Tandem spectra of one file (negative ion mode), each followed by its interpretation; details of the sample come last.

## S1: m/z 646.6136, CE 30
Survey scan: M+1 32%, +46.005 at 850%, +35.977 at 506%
237.2222 220 C16H29O-
263.2381 132 C18H31O-
266.2494 45 C17H32NO-
347.3321 172 C24H43O-
364.3587 129 C24H46NO-
365.3426 107 C24H45O2-
390.3744 802 C26H48NO-
406.3690 95 C26H48NO2-
598.5948 85 C41H76NO- loss of CH4O2
614.5891 66 C41H76NO2- loss of CH4O
616.6042 111 C41H78NO2- loss of CH2O
646.6152 999 precursor
Interpretation: The ion is C42H80NO3-. Class: Sphingolipids. Eluted at 446 s.

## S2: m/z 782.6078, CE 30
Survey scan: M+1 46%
78.9578 60
140.0111 22
255.2334 68 C16H31O2-
281.2486 118 C18H33O2-
335.2959 999 C22H39O2-
337.3116 464 C22H41O2-
363.3277 212 C24H43O2-
464.3166 75
782.6096 284 precursor
Interpretation: C45H85NO7P-; most likely C45H86NO7P as [M-H]-. No structure assigned. Class: Glycerophospholipids. Eluted at 429 s.

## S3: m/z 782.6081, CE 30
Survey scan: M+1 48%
78.9580 31
140.0112 22
196.0373 20
253.2175 26
335.2957 999 C22H39O2-
337.3115 40
446.3050 28
464.3141 77 C23H47NO6P-
782.6078 204 precursor
Interpretation: C45H85NO7P-; most likely C45H86NO7P as [M-H]-. No structure assigned. Class: Glycerophospholipids. Eluted at 434 s.

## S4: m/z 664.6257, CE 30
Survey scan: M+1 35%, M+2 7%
184.9663 69
304.2551 133
477.6531 84
602.5851 156
604.6043 999 C40H78NO2- loss of C2H4O2
Interpretation: The ion is C42H82NO4-. Eluted at 451 s.

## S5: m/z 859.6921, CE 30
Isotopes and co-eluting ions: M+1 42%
78.9577 400
168.0422 471 C4H11NO4P-
799.6709 999 C46H92N2O6P- loss of C2H4O2
Interpretation: SM 42:1;O2, C47H95N2O6P, [M+HCOO]-; sphingomyelin by its class-specific fragments. Eluted at 438 s.

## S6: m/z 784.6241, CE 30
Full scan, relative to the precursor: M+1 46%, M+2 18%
78.9576 41
140.0108 32
196.0371 34
255.2331 593 C16H31O2-
337.3114 999 C22H41O2-
365.3427 251 C24H45O2-
446.3038 29
464.3152 58 C23H47NO6P-
546.3975 33
784.6235 402 precursor
Interpretation: C45H87NO7P-; most likely C45H88NO7P as [M-H]-. No structure assigned. Class: Glycerophospholipids. Eluted at 459 s.

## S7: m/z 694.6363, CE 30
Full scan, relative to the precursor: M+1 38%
214.0428 27
237.2215 99 C16H29O-
263.2364 50
335.3314 77 C23H43O-
352.3549 57
353.3459 24
378.3740 336 C25H48NO-
392.3859 23
394.3697 27
473.5793 24
604.6036 81 C40H78NO2- loss of C3H6O3
634.6154 999 C41H80NO3- loss of C2H4O2
648.6298 125 C42H82NO3- loss of CH2O2
670.7335 25
Interpretation: The ion is C43H84NO5-. Class: Sphingolipids. Eluted at 470 s.

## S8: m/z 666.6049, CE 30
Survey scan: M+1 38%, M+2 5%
237.2217 125 C16H29O-
263.2376 117 C18H31O-
321.3173 100
338.3422 48 C22H44NO-
339.3253 79
364.3592 422 C24H46NO-
380.3547 40
572.5801 30
588.5712 45 C39H74NO2- loss of C2H6O3
590.5900 92
620.5993 999 C40H78NO3- loss of CH2O2
Interpretation: The ion is C41H80NO5-. Class: Sphingolipids. Eluted at 447 s.

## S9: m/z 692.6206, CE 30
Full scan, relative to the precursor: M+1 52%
237.2224 116 C16H29O-
263.2377 64 C18H31O-
347.3312 85 C24H43O-
364.3595 63
365.3423 60 C24H45O2-
390.3741 398 C26H48NO-
406.3674 43
598.5947 34
614.5938 42
616.6031 67 C41H78NO2- loss of C2H4O3
646.6155 999 C42H80NO3- loss of CH2O2
Interpretation: The ion is C43H82NO5-. Class: Sphingolipids. Eluted at 450 s.

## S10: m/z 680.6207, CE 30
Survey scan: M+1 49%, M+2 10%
237.2219 120 C16H29O-
263.2387 97 C18H31O-
321.3159 135 C22H41O-
338.3427 102 C22H44NO-
339.3257 71 C22H43O2-
364.3592 525 C24H46NO-
380.3534 70 C24H46NO2-
572.5770 65 C39H74NO- loss of C3H8O4
588.5690 63
590.5886 71 C39H76NO2- loss of C3H6O3
620.5997 999 C40H78NO3- loss of C2H4O2
Interpretation: C42H82NO5-; most likely C40H79NO3 as [M+CH3COO]-. No structure assigned. Class: Sphingolipids. Eluted at 447 s.

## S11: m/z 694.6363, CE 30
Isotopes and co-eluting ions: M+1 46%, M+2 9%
219.2683 22
237.2237 40
263.2388 35
335.3321 109 C23H43O-
352.3588 88 C23H46NO-
353.3442 34
378.3736 356 C25H48NO-
390.3759 46
453.5510 22
586.5912 25
604.6043 77 C40H78NO2- loss of C3H6O3
634.6144 999 C41H80NO3- loss of C2H4O2
648.6318 200
Interpretation: The ion is C43H84NO5-. Class: Sphingolipids. Eluted at 467 s.

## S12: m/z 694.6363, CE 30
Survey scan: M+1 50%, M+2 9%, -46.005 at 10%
239.2408 31
317.1274 30
347.3325 42 C24H43O-
364.3603 43
365.3439 31
390.3744 259 C26H48NO-
600.6037 110
648.6301 999 C42H82NO3- loss of CH2O2
Interpretation: The ion is C43H84NO5-. Class: Sphingolipids. Eluted at 462 s.

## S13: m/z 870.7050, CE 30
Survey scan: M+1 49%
71.0125 473
85.0284 66
89.0231 346
90.0755 26
95.0127 42
101.0232 419
113.0233 251
119.0337 169
143.0338 30
179.0551 35
237.2223 100 C16H29O-
263.2396 69
349.3479 79 C24H45O-
366.3725 29
367.3592 107
392.3895 337 C26H50NO-
408.3859 40
600.6147 35
618.6153 30
648.6306 802 C42H82NO3-
810.6838 999 C48H92NO8- loss of C2H4O2
Interpretation: [M+CH3COO]- of HexCer 42:1;O2, C48H93NO8. Eluted at 447 s.

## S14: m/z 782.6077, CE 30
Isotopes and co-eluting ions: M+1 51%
78.9577 40
140.0107 22
196.0370 25
253.2171 34
335.2956 999 C22H39O2-
337.3113 102 C22H41O2-
363.3250 34
446.3015 32
464.3135 78 C23H47NO6P-
782.6073 235 precursor
Interpretation: C45H85NO7P-; most likely C45H86NO7P as [M-H]-. No structure assigned. Class: Glycerophospholipids. Eluted at 432 s.

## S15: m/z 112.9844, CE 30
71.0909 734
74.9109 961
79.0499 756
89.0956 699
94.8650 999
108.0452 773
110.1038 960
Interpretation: No annotation. Eluted at 454 s.

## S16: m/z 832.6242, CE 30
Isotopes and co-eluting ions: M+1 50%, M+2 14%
78.9577 74
140.0106 54
196.0370 42 C5H11NO5P-
259.2431 77 C19H31-
303.2330 999 C20H31O2-
528.3825 44 C29H55NO5P-
546.3945 127
832.6245 296 precursor
Interpretation: C49H87NO7P-; most likely C49H88NO7P as [M-H]-. No structure assigned. Class: Glycerophospholipids. Eluted at 425 s.

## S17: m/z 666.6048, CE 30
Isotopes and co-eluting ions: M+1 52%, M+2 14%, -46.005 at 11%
237.2224 106 C16H29O-
263.2392 44
321.3152 70 C22H41O-
338.3431 73 C22H44NO-
339.3282 39
364.3588 325 C24H46NO-
380.3524 64 C24H46NO2-
572.5784 36
588.5748 36
590.5894 67 C39H76NO2- loss of C2H4O3
620.5992 999 C40H78NO3- loss of CH2O2
620.6863 23
Interpretation: The ion is C41H80NO5-. Class: Sphingolipids. Eluted at 452 s.

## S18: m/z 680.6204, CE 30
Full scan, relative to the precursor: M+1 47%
237.2222 109 C16H29O-
263.2383 79 C18H31O-
321.3166 110 C22H41O-
338.3434 85 C22H44NO-
339.3266 57 C22H43O2-
364.3586 380 C24H46NO-
380.3542 55 C24H46NO2-
572.5768 42 C39H74NO- loss of C3H8O4
588.5756 42
590.5903 64
620.5994 999 C40H78NO3- loss of C2H4O2
Interpretation: C42H82NO5-; most likely C40H79NO3 as [M+CH3COO]-. No structure assigned. Class: Sphingolipids. Eluted at 451 s.

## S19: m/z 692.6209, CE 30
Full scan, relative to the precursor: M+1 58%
237.2218 111 C16H29O-
263.2382 87 C18H31O-
347.3334 83
364.3594 92 C24H46NO-
365.3409 46
390.3748 453 C26H48NO-
406.3686 79 C26H48NO2-
598.5922 50 C41H76NO- loss of C2H6O4
614.5897 58 C41H76NO2- loss of C2H6O3
616.6097 79
646.6158 999 C42H80NO3- loss of CH2O2
Interpretation: The ion is C43H82NO5-. Class: Sphingolipids. Eluted at 445 s.

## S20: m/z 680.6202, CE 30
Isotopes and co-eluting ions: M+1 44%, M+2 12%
96.0600 21
195.0941 21
226.9524 26
237.2221 95 C16H29O-
263.2370 40
304.2393 36
320.1551 24
321.3162 44 C22H41O-
338.3421 89 C22H44NO-
364.3586 315 C24H46NO-
380.3559 25
572.5823 26
588.5765 31
590.5908 90
620.5996 999 C40H78NO3- loss of C2H4O2
620.7087 47
Interpretation: C42H82NO5-; most likely C40H79NO3 as [M+CH3COO]-. No structure assigned. Class: Sphingolipids. Eluted at 454 s.

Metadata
Sample origin: Homo sapiens
MS platform: Thermo Q Exactive HF hybrid Orbitrap
Material: iPSC-derived cardiomyocytes
Time: 12 days
Method: reversed phase C18, negative mode
Mass range: lowmz
Treatment: fatty acid supplementation
Genotype: HADHA mutant
Title: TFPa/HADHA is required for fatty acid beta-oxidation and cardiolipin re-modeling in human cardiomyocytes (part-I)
